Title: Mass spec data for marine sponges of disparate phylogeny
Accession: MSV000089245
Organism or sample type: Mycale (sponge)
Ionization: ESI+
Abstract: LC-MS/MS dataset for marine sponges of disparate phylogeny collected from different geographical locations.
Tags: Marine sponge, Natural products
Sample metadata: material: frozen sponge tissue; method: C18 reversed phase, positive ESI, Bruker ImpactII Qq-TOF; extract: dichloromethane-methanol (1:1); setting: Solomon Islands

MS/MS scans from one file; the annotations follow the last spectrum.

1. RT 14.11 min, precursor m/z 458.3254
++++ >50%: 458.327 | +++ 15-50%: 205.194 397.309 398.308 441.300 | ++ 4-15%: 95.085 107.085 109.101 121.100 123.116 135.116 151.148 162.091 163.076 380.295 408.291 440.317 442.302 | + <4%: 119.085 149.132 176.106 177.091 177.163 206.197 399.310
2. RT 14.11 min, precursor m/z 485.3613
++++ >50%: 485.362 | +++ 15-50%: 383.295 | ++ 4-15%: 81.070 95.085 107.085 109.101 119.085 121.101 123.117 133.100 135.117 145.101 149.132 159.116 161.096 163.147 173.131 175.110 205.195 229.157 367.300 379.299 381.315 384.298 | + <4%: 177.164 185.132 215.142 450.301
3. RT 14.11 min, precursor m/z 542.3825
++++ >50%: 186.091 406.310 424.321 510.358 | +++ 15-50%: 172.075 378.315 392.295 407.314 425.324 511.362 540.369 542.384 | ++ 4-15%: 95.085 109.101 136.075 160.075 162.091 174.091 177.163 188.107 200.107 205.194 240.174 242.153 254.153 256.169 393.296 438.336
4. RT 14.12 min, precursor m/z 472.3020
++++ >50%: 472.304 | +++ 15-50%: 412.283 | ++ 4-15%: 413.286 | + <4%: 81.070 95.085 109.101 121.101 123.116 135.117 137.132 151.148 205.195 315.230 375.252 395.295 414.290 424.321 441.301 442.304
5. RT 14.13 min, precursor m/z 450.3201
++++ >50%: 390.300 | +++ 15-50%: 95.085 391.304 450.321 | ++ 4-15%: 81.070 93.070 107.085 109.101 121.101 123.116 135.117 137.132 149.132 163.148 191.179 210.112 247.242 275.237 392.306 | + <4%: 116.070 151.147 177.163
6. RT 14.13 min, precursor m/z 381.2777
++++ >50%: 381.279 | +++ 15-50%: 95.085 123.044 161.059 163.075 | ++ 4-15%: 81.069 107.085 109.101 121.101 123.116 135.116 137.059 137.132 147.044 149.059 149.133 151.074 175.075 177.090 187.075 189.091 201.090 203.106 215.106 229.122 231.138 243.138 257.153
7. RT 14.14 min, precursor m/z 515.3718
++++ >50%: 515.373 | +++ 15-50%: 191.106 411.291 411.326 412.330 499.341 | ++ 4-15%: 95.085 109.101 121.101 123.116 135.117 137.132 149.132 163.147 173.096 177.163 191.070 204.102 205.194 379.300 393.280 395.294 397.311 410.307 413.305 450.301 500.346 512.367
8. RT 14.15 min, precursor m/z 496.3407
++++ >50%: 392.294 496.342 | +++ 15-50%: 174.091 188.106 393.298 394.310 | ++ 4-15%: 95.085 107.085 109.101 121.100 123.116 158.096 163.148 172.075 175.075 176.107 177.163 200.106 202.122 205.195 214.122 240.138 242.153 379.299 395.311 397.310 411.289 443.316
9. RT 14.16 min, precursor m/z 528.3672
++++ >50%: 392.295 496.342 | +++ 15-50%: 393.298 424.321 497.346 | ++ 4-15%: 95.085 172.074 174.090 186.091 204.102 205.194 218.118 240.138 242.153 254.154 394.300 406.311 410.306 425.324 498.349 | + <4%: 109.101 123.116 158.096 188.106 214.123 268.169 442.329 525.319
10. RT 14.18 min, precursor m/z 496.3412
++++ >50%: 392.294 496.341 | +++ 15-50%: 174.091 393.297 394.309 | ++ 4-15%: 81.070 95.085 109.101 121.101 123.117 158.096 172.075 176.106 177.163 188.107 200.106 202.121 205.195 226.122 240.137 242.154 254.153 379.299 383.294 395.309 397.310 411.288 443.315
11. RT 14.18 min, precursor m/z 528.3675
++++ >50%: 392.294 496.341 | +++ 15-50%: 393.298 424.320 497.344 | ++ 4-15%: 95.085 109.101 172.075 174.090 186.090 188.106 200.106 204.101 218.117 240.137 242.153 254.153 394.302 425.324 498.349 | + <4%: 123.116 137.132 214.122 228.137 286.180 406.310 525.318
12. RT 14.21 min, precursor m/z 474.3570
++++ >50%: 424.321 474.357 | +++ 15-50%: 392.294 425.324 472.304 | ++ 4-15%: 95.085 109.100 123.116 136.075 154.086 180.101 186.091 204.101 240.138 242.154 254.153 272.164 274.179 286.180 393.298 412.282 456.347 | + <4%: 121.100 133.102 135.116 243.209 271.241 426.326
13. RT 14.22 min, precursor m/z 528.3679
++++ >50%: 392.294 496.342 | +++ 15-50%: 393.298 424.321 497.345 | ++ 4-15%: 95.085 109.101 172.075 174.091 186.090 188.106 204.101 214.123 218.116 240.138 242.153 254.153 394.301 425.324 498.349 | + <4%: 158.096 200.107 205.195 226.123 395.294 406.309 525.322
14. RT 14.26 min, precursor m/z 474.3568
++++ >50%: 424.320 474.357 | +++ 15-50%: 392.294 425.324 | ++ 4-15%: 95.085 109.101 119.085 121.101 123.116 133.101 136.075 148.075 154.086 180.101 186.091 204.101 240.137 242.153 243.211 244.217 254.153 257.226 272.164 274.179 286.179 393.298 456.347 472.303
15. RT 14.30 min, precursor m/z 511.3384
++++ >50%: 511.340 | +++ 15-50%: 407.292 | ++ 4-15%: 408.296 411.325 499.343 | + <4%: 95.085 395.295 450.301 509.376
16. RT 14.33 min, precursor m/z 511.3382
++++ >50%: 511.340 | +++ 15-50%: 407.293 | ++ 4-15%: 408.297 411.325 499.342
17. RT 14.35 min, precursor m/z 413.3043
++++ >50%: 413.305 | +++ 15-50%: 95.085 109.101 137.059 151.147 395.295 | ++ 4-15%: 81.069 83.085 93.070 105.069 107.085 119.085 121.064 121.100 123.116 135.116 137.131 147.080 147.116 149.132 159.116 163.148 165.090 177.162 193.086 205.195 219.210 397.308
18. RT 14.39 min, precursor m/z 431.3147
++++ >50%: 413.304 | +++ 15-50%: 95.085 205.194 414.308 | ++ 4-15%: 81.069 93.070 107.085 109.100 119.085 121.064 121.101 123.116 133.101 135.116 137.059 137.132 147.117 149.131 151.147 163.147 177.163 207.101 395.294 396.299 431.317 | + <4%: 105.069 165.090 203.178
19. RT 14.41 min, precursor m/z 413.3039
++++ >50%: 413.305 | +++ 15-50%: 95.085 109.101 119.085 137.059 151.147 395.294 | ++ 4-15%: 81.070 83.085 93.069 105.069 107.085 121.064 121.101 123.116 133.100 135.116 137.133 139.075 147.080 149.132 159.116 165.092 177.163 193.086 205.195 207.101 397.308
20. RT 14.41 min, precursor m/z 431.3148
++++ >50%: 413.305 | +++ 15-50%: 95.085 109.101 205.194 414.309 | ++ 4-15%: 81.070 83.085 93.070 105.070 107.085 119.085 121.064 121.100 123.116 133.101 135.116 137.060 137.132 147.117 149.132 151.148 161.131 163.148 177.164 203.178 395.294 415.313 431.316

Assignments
1 (458.3254): The ion is C28H44NO4+.
2 (485.3613): Peaks explained: 383.295 C26H39O2+, 381.315 C27H41O+, 95.085 C7H11+. The ion is C31H49O4+. (p = 1.00)
3 (542.3825): Peaks explained: 510.358 C32H48NO4+, 424.321 C28H42NO2+, 406.310 C28H40NO+. C33H52NO5+; most likely C33H51NO5 as [M+H]+. No structure assigned. (p = 0.98)
4 (472.3020): Assigned ions: 109.101 C8H13+, 95.085 C7H11+. C26H43NNaO5+; most likely C26H43NO5 as [M+Na]+. No structure assigned. (p = 0.94)
5 (450.3201): Fragments: 390.300 C24H40NO3+, 247.242 C18H31+, 109.101 C8H13+, 107.085 C8H11+, 95.085 C7H11+, 81.070 C6H9+. The ion is C26H44NO5+. (p = 0.99)
6 (381.2777): The ion is C26H37O2+.
7 (515.3718): C32H51O5+; most likely C32H50O5 as [M+H]+. No structure assigned. (p = 0.94)
8 (496.3407): The ion is C29H47NNaO4+. Another ion of the same compound would help confirm this.
9 (528.3672): Peaks explained: 496.342 C31H46NO4+, 424.321 C28H42NO2+, 392.295 C27H38NO+. C32H50NO5+; most likely C32H49NO5 as [M+H]+. No structure assigned. (p = 0.94)
10 (496.3412): The ion is C29H47NNaO4+. Another ion of the same compound would help confirm this.
11 (528.3675): Fragment formulas: 496.341 C31H46NO4+, 424.320 C28H42NO2+, 392.294 C27H38NO+, 204.101 C12H14NO2+. C32H50NO5+; most likely C32H49NO5 as [M+H]+. No structure assigned. (p = 0.94)
12 (474.3570): The ion is C29H48NO4+.
13 (528.3679): C32H50NO5+; most likely C32H49NO5 as [M+H]+. No structure assigned.
14 (474.3568): The ion is C29H48NO4+.
15 (511.3384): Fragments: 395.295 C27H39O2+, 95.085 C7H11+. C30H48NaO5+; most likely C30H48O5 as [M+Na]+. No structure assigned. (p = 0.95).
Ranked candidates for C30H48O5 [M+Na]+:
  CCC1(C)CCCC2(C)C1CCC1(C)C3CC(O)C(C(C)=O)=CC3(C)C(OC(=O)CC(C)O)CC21 14%
  CC(C)OC(=O)C(C)(C)C(O)C=CC(C)C1CCC2C(=CC=C3CC(O)CC(O)C3)CCCC21C 3%
  none of these 83%
16 (511.3382): C30H48NaO5+; most likely C30H48O5 as [M+Na]+. No structure assigned. (p = 0.96).
Ranked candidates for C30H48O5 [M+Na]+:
  CCC1(C)CCCC2(C)C1CCC1(C)C3CC(O)C(C(C)=O)=CC3(C)C(OC(=O)CC(C)O)CC21 14%
  CC(C)OC(=O)C(C)(C)C(O)C=CC(C)C1CCC2C(=CC=C3CC(O)CC(O)C3)CCCC21C 3%
  none of these 83%
17 (413.3043): The ion is C27H41O3+.
18 (431.3147): C27H43O4+; most likely C27H42O4 as [M+H]+. No structure assigned.
19 (413.3039): Peaks explained: 109.101 C8H13+, 95.085 C7H11+. Tentative composition C27H41O3+. (p = 0.86)
20 (431.3148): The ion is C27H43O4+.
